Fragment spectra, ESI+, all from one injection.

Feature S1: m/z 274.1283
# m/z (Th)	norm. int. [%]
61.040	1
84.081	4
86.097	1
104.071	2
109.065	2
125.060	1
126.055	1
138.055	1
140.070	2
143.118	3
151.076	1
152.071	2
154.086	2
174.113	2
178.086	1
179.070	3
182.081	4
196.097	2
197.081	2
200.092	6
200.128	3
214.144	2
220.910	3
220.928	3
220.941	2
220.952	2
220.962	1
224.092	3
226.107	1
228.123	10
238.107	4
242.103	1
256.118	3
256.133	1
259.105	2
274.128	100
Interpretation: C12H20NO6+; most likely C12H19NO6 as [M+H]+. No structure assigned. Confidence 0.82. Eluted at 2.0 min.
Assigned peaks: 84.081 C5H10N+; 86.097 C5H12N+; 104.071 C4H10NO2+; 109.065 C7H9O+; 125.060 C7H9O2+; 126.055 C6H8NO2+; 138.055 C7H8NO2+; 140.070 C7H10NO2+; 151.076 C9H11O2+; 152.071 C8H10NO2+; 154.086 C8H12NO2+; 174.113 C8H16NO3+; 178.086 C10H12NO2+; 179.070 C10H11O3+; 182.081 C9H12NO3+; 196.097 C10H14NO3+; 197.081 C10H13O4+; 200.092 C9H14NO4+; 200.128 C10H18NO3+; 224.092 C11H14NO4+; 226.107 C11H16NO4+; 228.123 C11H18NO4+; 238.107 C12H16NO4+; 242.103 C11H16NO5+; 256.118 C12H18NO5+; 259.105 C11H17NO6+•; 274.128 precursor

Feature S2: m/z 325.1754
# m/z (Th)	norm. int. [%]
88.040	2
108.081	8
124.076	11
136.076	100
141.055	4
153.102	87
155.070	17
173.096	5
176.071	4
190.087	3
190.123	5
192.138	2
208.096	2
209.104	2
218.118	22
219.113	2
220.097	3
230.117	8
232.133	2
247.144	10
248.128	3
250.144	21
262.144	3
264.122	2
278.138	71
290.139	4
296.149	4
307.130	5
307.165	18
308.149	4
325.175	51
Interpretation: Ion formula C16H25N2O5+; adduct and structure open. Confidence 0.98. Eluted at 2.1 min.
Assigned peaks: 108.081 C7H10N+; 124.076 C7H10NO+; 136.076 C8H10NO+; 141.055 C7H9O3+; 153.102 C8H13N2O+; 155.070 C8H11O3+; 173.096 C12H13O+; 190.123 C12H16NO+; 218.118 C13H16NO2+; 230.117 C14H16NO2+; 247.144 C14H19N2O2+; 250.144 C14H20NO3+; 278.138 C15H20NO4+; 290.139 C16H20NO4+; 307.165 C16H23N2O4+; 308.149 C16H22NO5+; 325.175 precursor

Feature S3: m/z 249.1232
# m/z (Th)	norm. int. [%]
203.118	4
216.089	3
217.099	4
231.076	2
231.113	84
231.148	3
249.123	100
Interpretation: Ion formula C13H17N2O3+; adduct and structure open. Confidence 1.00. Eluted at 2.1 min.
Assigned peaks: 203.118 C12H15N2O+; 231.113 C13H15N2O2+; 249.123 precursor

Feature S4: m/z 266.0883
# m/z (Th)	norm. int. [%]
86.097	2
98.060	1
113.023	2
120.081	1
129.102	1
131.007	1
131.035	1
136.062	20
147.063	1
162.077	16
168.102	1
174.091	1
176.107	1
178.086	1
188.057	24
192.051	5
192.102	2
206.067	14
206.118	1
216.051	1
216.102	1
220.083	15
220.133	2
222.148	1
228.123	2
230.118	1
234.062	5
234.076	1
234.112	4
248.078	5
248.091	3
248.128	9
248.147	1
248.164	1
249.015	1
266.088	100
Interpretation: C10H12N5O4+; most likely C10H11N5O4 as [M+H]+. No structure assigned. Class: Carboxylic acids and derivatives. Confidence 0.88. Eluted at 2.1 min.
Assigned peaks: 113.023 C5H5O3+; 136.062 C5H6N5+; 162.077 C7H8N5+; 188.057 C8H6N5O+; 192.051 C7H6N5O2+; 206.067 C8H8N5O2+; 216.051 C9H6N5O2+; 220.083 C9H10N5O2+; 234.062 C9H8N5O3+; 248.078 C10H10N5O3+; 266.088 precursor

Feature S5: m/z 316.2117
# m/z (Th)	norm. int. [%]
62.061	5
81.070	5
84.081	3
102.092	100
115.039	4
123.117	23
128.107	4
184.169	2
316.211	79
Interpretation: C16H30NO5+; most likely C16H29NO5 as [M+H]+. No structure assigned. Confidence 0.91. Eluted at 2.1 min.
Assigned peaks: 62.061 C2H8NO+; 81.070 C6H9+; 102.092 C5H12NO+; 115.039 C5H7O3+; 123.117 C9H15+; 316.211 precursor
Possible structures for C16H29NO5 [M+H]+ (probability): 6% COC(=O)CCC(=O)OCCN1C(C)(C)CC(O)CC1(C)C; 3% CC1(C)CC(OC(=O)CCCC(=O)O)CC(C)(C)N1CCO (in silico); 3% COC(=O)CCC(=O)OC1CC(C)(C)N(CCO)C(C)(C)C1 (in silico); 88% not listed

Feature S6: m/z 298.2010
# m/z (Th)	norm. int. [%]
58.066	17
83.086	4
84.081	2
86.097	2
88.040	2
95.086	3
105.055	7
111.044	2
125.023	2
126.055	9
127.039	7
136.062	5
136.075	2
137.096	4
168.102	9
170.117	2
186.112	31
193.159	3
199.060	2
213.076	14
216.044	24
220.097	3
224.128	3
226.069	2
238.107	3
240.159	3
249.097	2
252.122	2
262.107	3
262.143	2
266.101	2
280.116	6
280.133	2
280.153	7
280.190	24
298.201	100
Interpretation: Ion formula C16H28NO4+; adduct and structure open. Confidence 0.99. Eluted at 2.1 min.
Assigned peaks: 58.066 C3H8N+; 83.086 C6H11+; 84.081 C5H10N+; 86.097 C5H12N+; 88.040 C3H6NO2+; 95.086 C7H11+; 105.055 C4H9O3+; 111.044 C6H7O2+; 125.023 C6H5O3+; 126.055 C6H8NO2+; 127.039 C6H7O3+; 136.075 C8H10NO+; 137.096 C9H13O+; 168.102 C9H14NO2+; 170.117 C9H16NO2+; 186.112 C9H16NO3+; 193.159 C13H21O+; 224.128 C12H18NO3+; 240.159 C13H22NO3+; 280.190 C16H26NO3+; 298.201 precursor

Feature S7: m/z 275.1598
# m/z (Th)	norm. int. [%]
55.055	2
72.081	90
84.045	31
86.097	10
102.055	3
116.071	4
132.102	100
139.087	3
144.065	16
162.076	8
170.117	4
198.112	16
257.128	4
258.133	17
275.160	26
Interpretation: C12H23N2O5+; most likely C12H22N2O5 as [M+H]+. No structure assigned. Class: Carboxylic acids and derivatives. Confidence 0.99. Eluted at 2.1 min.
Assigned peaks: 72.081 C4H10N+; 84.045 C4H6NO+; 86.097 C5H12N+; 116.071 C5H10NO2+; 132.102 C6H14NO2+; 144.065 C6H10NO3+; 162.076 C6H12NO4+; 170.117 C9H16NO2+; 198.112 C10H16NO3+; 258.133 C12H20NO5+; 275.160 precursor
Possible structures for C12H22N2O5 [M+H]+ (probability): 14% COC(=O)C(N)CCC(=O)NC(C(=O)OC)C(C)C (in silico); 86% not listed

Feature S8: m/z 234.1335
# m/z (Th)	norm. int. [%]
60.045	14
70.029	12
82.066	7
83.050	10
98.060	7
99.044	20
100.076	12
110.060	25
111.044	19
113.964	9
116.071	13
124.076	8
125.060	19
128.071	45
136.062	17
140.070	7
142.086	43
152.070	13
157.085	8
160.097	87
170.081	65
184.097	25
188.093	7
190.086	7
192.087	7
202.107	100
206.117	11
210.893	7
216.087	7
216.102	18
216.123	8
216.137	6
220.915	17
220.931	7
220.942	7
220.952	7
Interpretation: C10H20NO5+; most likely C10H19NO5 as [M+H]+. No structure assigned. Confidence 0.83. Eluted at 2.1 min.
Assigned peaks: 60.045 C2H6NO+; 70.029 C3H4NO+; 82.066 C5H8N+; 83.050 C5H7O+; 98.060 C5H8NO+; 99.044 C5H7O2+; 100.076 C5H10NO+; 110.060 C6H8NO+; 111.044 C6H7O2+; 116.071 C5H10NO2+; 124.076 C7H10NO+; 125.060 C7H9O2+; 128.071 C6H10NO2+; 140.070 C7H10NO2+; 142.086 C7H12NO2+; 152.070 C8H10NO2+; 157.085 C8H13O3+; 160.097 C7H14NO3+; 170.081 C8H12NO3+; 184.097 C9H14NO3+; 188.093 C8H14NO4+; 192.087 C7H14NO5+; 202.107 C9H16NO4+; 216.123 C10H18NO4+

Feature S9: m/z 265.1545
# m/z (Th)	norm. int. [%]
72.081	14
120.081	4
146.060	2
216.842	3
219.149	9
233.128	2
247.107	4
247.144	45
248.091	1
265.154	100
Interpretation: Ion formula C14H21N2O3+; adduct and structure open. Confidence 1.00. Eluted at 2.2 min.
Assigned peaks: 72.081 C4H10N+; 120.081 C8H10N+; 219.149 C13H19N2O+; 233.128 C13H17N2O2+; 247.144 C14H19N2O2+; 265.154 precursor
Possible structures for C14H20N2O3 [M+H]+ (probability): 5% CC(C)C(NC(=O)CNCc1ccccc1)C(=O)O; 4% Phenylalanylvaline, CC(C)C(NC(=O)C(N)Cc1ccccc1)C(=O)O; 4% Valylphenylalanine, CC(C)C(N)C(=O)NC(Cc1ccccc1)C(=O)O; 87% not listed

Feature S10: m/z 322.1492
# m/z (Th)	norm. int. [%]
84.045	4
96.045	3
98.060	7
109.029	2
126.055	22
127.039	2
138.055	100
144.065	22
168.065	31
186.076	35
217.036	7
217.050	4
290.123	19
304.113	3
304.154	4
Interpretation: C13H24NO8+; most likely C13H23NO8 as [M+H]+. No structure assigned. Class: Organooxygen compounds. Confidence 0.98. Eluted at 2.2 min.
Assigned peaks: 84.045 C4H6NO+; 98.060 C5H8NO+; 126.055 C6H8NO2+; 138.055 C7H8NO2+; 144.065 C6H10NO3+; 168.065 C8H10NO3+; 186.076 C8H12NO4+; 290.123 C12H20NO7+
Possible structures for C13H23NO8 [M+H]+ (probability): 30% COC(=O)C(C)OC1C(O)C(CO)OC(OC)C1NC(C)=O; 3% CC(=O)NC1C(OCCCCC(=O)O)OC(CO)C(O)C1O; 67% not listed

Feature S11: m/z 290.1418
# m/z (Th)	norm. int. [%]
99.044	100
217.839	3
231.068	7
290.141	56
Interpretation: Ion formula C13H24NO4S+; adduct and structure open. Confidence 0.95. Eluted at 2.2 min.
Assigned peaks: 99.044 C5H7O2+; 231.068 C10H15O4S+; 290.141 precursor

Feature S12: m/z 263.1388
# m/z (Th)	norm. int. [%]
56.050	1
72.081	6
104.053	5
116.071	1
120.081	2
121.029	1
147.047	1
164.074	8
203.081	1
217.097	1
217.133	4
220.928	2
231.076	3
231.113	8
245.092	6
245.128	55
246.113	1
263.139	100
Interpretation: Ion formula C14H19N2O3+; adduct and structure open. Confidence 1.00. Eluted at 2.2 min.
Assigned peaks: 72.081 C4H10N+; 217.133 C13H17N2O+; 231.113 C13H15N2O2+; 245.128 C14H17N2O2+; 263.139 precursor

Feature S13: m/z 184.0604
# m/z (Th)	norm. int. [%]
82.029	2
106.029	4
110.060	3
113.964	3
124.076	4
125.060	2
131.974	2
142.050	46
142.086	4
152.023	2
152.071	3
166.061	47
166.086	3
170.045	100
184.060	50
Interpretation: C8H10NO4+; most likely C8H9NO4 as [M+H]+. No structure assigned. Class: Pyridines and derivatives. Confidence 0.95. Eluted at 2.2 min.
Assigned peaks: 142.050 C6H8NO3+; 170.045 C7H8NO4+; 184.060 precursor
Possible structures for C8H9NO4 [M+H]+ (probability): 12% methyl 5-(dihydroxymethyl)pyridine-2-carboxylate, COC(=O)c1ccc(C(O)O)cn1; 88% not listed

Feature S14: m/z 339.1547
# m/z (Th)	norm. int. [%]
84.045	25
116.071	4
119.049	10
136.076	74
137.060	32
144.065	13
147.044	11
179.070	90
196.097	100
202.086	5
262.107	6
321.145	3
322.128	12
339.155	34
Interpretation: Ion formula C16H23N2O6+; adduct and structure open. Confidence 1.00. Eluted at 2.2 min.
Assigned peaks: 84.045 C4H6NO+; 119.049 C8H7O+; 136.076 C8H10NO+; 137.060 C8H9O2+; 144.065 C6H10NO3+; 147.044 C9H7O2+; 179.070 C10H11O3+; 196.097 C10H14NO3+; 202.086 C12H12NO2+; 262.107 C14H16NO4+; 322.128 C16H20NO6+; 339.155 precursor

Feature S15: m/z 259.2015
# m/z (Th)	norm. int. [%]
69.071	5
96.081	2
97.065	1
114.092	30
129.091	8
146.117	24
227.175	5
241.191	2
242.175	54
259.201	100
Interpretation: C13H27N2O3+; most likely C13H26N2O3 as [M+H]+. No structure assigned. Class: Fatty Acyls. Confidence 0.99. Eluted at 2.2 min.
Assigned peaks: 69.071 C5H9+; 114.092 C6H12NO+; 129.091 C7H13O2+; 146.117 C7H16NO2+; 227.175 C12H23N2O2+; 242.175 C13H24NO3+; 259.201 precursor
Possible structures for C13H26N2O3 [M+H]+ (probability): 21% methyl 6-(6-aminohexanoylamino)hexanoate, COC(=O)CCCCCNC(=O)CCCCCN (in silico); 79% not listed

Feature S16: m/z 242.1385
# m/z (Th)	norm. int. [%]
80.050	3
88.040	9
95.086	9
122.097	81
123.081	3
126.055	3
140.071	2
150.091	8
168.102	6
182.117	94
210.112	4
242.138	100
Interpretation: Ion formula C12H20NO4+; adduct and structure open. Class: Carboxylic acids and derivatives. Confidence 1.00. Eluted at 2.3 min.
Assigned peaks: 88.040 C3H6NO2+; 95.086 C7H11+; 122.097 C8H12N+; 150.091 C9H12NO+; 168.102 C9H14NO2+; 182.117 C10H16NO2+; 210.112 C11H16NO3+; 242.138 precursor

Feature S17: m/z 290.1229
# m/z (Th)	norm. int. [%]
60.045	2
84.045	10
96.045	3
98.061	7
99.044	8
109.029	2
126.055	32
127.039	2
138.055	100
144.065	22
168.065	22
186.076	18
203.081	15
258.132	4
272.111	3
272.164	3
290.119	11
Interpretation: Ion formula C12H20NO7+; adduct and structure open. Class: Organooxygen compounds. Confidence 1.00. Eluted at 2.3 min.
Assigned peaks: 84.045 C4H6NO+; 98.061 C5H8NO+; 99.044 C5H7O2+; 126.055 C6H8NO2+; 138.055 C7H8NO2+; 144.065 C6H10NO3+; 168.065 C8H10NO3+; 186.076 C8H12NO4+
Possible structures for C12H19NO7 [M+H]+ (probability): 13% C=C(C)C(=O)OC1OC(CO)C(O)C(O)C1NC(C)=O; 4% CC(=O)N(C(=O)C1CC1)C1C(O)OC(CO)C(O)C1O (in silico); 3% C=C(C)C(=O)OCC1OC(O)C(NC(C)=O)C(O)C1O; 80% not listed

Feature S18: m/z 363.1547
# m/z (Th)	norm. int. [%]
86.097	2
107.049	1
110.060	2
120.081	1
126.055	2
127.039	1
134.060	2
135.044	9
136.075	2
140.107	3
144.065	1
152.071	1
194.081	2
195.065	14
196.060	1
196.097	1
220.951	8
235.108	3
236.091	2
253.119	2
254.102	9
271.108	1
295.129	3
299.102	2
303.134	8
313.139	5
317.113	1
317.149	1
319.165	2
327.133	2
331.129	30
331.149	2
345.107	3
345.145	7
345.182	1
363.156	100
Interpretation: Ion formula C18H23N2O6+; adduct and structure open. Confidence 0.97. Eluted at 2.3 min.
Assigned peaks: 86.097 C5H12N+; 107.049 C7H7O+; 110.060 C6H8NO+; 120.081 C8H10N+; 126.055 C6H8NO2+; 127.039 C6H7O3+; 134.060 C8H8NO+; 135.044 C8H7O2+; 136.075 C8H10NO+; 140.107 C8H14NO+; 144.065 C6H10NO3+; 152.071 C8H10NO2+; 194.081 C10H12NO3+; 195.065 C10H11O4+; 196.060 C9H10NO4+; 196.097 C10H14NO3+; 235.108 C12H15N2O3+; 253.119 C12H17N2O4+; 254.102 C12H16NO5+; 271.108 C15H15N2O3+; 295.129 C14H19N2O5+; 299.102 C16H15N2O4+; 303.134 C16H19N2O4+; 317.113 C16H17N2O5+; 317.149 C17H21N2O4+; 319.165 C17H23N2O4+; 331.129 C17H19N2O5+; 345.145 C18H21N2O5+; 363.156 precursor

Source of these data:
Source given for the study: environmental samples
Extract: PPL solid-phase extraction
Method: laboratory 8
Material: algae extract 15% in marine DOM
Dataset: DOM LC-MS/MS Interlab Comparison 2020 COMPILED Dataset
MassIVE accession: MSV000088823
